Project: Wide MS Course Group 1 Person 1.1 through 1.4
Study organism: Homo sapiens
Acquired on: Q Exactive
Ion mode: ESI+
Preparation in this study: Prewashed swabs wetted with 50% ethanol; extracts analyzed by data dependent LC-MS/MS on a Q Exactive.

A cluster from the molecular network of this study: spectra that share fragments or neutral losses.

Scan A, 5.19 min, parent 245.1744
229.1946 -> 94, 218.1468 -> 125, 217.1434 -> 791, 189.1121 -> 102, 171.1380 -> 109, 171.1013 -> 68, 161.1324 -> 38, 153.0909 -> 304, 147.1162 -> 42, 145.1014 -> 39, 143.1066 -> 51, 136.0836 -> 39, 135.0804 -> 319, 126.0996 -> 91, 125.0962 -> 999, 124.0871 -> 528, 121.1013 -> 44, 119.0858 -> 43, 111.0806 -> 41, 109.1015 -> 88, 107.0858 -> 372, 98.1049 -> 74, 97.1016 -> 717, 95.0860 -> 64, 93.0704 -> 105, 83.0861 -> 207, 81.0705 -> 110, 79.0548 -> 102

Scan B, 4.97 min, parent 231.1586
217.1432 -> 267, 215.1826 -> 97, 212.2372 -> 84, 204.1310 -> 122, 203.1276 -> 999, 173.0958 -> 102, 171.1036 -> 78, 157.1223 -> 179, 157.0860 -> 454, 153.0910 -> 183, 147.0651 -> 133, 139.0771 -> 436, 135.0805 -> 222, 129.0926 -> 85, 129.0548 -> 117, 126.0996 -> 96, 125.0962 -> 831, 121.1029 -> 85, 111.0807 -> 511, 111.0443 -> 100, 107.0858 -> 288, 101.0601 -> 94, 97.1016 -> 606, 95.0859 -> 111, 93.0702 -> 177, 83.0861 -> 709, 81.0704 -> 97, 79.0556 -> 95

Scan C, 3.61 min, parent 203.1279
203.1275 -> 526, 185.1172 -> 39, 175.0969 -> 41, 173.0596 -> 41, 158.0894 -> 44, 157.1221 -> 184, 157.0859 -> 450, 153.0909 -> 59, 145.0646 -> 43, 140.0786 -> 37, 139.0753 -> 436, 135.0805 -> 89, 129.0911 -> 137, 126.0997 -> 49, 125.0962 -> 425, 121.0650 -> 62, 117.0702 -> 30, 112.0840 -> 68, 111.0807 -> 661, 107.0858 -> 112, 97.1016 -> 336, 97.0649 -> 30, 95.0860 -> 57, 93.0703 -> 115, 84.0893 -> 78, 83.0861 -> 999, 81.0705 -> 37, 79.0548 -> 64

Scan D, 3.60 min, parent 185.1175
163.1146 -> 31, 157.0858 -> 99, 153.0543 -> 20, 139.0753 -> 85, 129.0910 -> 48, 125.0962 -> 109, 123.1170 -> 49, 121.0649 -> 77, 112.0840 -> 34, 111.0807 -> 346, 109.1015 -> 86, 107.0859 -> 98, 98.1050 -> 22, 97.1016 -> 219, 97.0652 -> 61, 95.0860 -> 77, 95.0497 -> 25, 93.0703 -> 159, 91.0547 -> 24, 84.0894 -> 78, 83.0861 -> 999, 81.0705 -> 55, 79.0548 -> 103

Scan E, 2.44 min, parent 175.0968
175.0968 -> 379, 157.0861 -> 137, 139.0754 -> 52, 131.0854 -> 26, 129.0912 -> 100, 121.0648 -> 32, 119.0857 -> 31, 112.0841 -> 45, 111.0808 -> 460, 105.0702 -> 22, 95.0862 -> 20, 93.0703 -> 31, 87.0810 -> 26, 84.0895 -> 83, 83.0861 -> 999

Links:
A vs B: delta m/z 14.0158, +CH2
B vs C: delta m/z 28.0307, +C2H4
C vs D: delta m/z 18.0104, +H2O
C vs E: delta m/z 28.0311, +C2H4

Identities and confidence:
A: Formula C13H24O4, ion [M+H]+. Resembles Diethyl azelate (CCOC(=O)CCCCCCCC(=O)OCC) but not peak for peak; possibly an isomer.
B: C12H23O4+; most likely C12H22O4 as [M+H]+. No structure assigned. Likely class: Fatty Acyls.
C: Ion formula C10H19O4+; adduct and structure open.
D: Ion formula C10H17O3+; adduct and structure open.
E: Tentative: Suberic acid (C8H14O4, [M+H]+), O=C(O)CCCCCCC(=O)O, or a close isomer.
